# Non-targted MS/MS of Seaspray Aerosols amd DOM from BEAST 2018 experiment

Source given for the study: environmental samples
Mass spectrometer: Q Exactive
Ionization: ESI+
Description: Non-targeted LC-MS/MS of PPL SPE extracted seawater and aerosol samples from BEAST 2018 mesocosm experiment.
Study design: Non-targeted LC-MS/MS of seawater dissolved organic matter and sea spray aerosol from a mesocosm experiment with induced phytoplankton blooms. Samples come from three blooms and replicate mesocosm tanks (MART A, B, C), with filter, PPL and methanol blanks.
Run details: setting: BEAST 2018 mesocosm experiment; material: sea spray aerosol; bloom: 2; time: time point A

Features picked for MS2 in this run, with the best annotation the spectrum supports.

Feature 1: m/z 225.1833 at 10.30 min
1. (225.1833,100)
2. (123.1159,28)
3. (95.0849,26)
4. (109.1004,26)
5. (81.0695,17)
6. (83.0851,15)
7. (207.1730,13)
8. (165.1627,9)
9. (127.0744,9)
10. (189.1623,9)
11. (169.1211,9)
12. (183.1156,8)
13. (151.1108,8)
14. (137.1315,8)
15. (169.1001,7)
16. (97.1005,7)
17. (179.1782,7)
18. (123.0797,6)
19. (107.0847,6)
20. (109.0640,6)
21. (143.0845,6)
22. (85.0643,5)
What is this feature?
Composition C14H25O2+; not identified further. Confidence 1.00.
Fragment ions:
  m/z 225.1833 C14H25O2+ (precursor)
  m/z 207.1730 C14H23O+ (loss of H2O)
  m/z 189.1623 C14H21+ (loss of 2 H2O)
  m/z 179.1782 C13H23+ (loss of CH2O2)
  m/z 169.1211 C10H17O2+ (loss of C4H8)
  m/z 165.1627 C12H21+ (loss of C2H4O2)
  m/z 151.1108 C10H15O+ (loss of C4H10O)
  m/z 137.1315 C10H17+ (loss of C4H8O2)
  m/z 127.0744 C7H11O2+ (loss of C7H14)
  m/z 123.1159 C9H15+
  m/z 123.0797 C8H11O+
  m/z 109.1004 C8H13+
  m/z 109.0640 C7H9O+
  m/z 107.0847 C8H11+
  m/z 97.1005 C7H13+
  m/z 95.0849 C7H11+
  m/z 85.0643 C5H9O+
  m/z 83.0851 C6H11+
  m/z 81.0695 C6H9+

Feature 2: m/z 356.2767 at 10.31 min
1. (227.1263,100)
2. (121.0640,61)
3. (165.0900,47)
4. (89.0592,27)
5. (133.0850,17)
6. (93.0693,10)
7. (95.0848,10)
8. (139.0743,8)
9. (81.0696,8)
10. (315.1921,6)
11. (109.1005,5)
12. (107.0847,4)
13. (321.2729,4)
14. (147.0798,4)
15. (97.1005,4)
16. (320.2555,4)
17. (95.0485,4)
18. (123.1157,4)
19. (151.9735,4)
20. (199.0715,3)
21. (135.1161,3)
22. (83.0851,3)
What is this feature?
Ion C20H38NO4+, likely [M+NH4]+ of C20H34O4; structure open. Class: Benzene and substituted derivatives. Confidence 0.95.
Possible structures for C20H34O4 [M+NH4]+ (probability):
  CC(C)(C)CC(C)(C)c1ccc(OCCOCCOCCO)cc1 49%
  not listed 51%
Fragment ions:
  m/z 227.1263 C12H19O4+
  m/z 165.0900 C10H13O2+
  m/z 139.0743 C8H11O2+
  m/z 121.0640 C8H9O+
  m/z 109.1005 C8H13+
  m/z 107.0847 C8H11+
  m/z 95.0848 C7H11+
  m/z 93.0693 C7H9+
  m/z 81.0696 C6H9+

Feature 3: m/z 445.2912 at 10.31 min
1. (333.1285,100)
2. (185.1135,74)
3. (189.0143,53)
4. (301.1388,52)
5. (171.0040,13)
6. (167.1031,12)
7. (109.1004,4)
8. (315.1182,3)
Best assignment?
Unassigned.

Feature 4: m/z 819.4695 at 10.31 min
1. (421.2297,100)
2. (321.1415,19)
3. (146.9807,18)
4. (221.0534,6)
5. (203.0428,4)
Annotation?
Composition C36H78NaO14P2+; not identified further. Confidence 0.99.
Fragment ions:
  m/z 421.2297 C18H39NaO7P+
  m/z 321.1415 C12H27NaO6P+
  m/z 221.0534 C6H15NaO5P+

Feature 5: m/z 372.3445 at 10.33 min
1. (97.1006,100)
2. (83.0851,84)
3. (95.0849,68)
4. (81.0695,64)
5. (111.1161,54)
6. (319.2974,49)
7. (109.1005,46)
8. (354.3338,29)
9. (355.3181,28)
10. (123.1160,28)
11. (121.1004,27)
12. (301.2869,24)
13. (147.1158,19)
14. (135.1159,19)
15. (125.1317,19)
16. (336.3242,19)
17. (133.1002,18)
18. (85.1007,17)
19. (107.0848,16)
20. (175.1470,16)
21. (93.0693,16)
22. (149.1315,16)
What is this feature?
Composition C22H46NO3+; not identified further. Confidence 1.00.
Fragment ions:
  m/z 355.3181 C22H43O3+ (loss of NH3)
  m/z 354.3338 C22H44NO2+ (loss of H2O)
  m/z 336.3242 C22H42NO+ (loss of 2 H2O)
  m/z 319.2974 C22H39O+ (loss of 2 H2O + NH3)
  m/z 301.2869 C22H37+ (loss of H9NO3)
  m/z 175.1470 C13H19+
  m/z 149.1315 C11H17+
  m/z 147.1158 C11H15+
  m/z 135.1159 C10H15+
  m/z 133.1002 C10H13+
  m/z 125.1317 C9H17+
  m/z 123.1160 C9H15+
  m/z 121.1004 C9H13+
  m/z 111.1161 C8H15+
  m/z 109.1005 C8H13+
  m/z 107.0848 C8H11+
  m/z 97.1006 C7H13+
  m/z 95.0849 C7H11+
  m/z 93.0693 C7H9+
  m/z 85.1007 C6H13+
  m/z 83.0851 C6H11+
  m/z 81.0695 C6H9+

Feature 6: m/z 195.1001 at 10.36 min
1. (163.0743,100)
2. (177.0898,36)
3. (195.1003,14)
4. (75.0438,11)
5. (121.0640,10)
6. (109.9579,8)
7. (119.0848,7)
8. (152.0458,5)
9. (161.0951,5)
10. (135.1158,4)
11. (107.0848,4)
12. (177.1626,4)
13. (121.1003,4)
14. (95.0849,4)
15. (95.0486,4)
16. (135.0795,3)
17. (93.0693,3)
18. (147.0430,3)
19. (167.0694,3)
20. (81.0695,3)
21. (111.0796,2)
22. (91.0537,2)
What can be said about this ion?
Composition C11H15O3+; not identified further. Confidence 1.00.
Fragment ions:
  m/z 195.1003 C11H15O3+ (precursor)
  m/z 177.0898 C11H13O2+ (loss of H2O)
  m/z 163.0743 C10H11O2+ (loss of CH4O)
  m/z 121.0640 C8H9O+ (loss of C3H6O2)
  m/z 119.0848 C9H11+ (loss of C2H4O3)
  m/z 75.0438 C3H7O2+

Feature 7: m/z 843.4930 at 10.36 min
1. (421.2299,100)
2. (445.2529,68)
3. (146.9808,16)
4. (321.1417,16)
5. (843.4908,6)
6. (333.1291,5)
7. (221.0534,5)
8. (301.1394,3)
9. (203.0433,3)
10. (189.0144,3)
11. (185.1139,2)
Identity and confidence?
Unknown.

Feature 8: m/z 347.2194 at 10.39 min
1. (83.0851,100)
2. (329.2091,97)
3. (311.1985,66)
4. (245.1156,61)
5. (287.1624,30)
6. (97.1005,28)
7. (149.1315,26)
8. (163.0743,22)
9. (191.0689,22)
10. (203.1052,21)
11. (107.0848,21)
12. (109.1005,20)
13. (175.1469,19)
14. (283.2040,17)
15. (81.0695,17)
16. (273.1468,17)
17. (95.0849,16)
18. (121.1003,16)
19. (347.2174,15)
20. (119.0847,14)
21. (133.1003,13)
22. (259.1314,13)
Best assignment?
Composition C21H31O4+; not identified further. Confidence 1.00.
Fragment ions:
  m/z 347.2174 C21H31O4+ (precursor)
  m/z 329.2091 C21H29O3+ (loss of H2O)
  m/z 311.1985 C21H27O2+ (loss of 2 H2O)
  m/z 287.1624 C18H23O3+ (loss of C3H8O)
  m/z 283.2040 C20H27O+ (loss of CH2O2 + H2O)
  m/z 273.1468 C17H21O3+ (loss of C4H10O)
  m/z 259.1314 C16H19O3+ (loss of C5H12O)
  m/z 245.1156 C15H17O3+
  m/z 203.1052 C13H15O2+
  m/z 191.0689 C11H11O3+
  m/z 175.1469 C13H19+
  m/z 163.0743 C10H11O2+
  m/z 149.1315 C11H17+
  m/z 133.1003 C10H13+
  m/z 121.1003 C9H13+
  m/z 119.0847 C9H11+
  m/z 109.1005 C8H13+
  m/z 107.0848 C8H11+
  m/z 97.1005 C7H13+
  m/z 95.0849 C7H11+
  m/z 83.0851 C6H11+
  m/z 81.0695 C6H9+
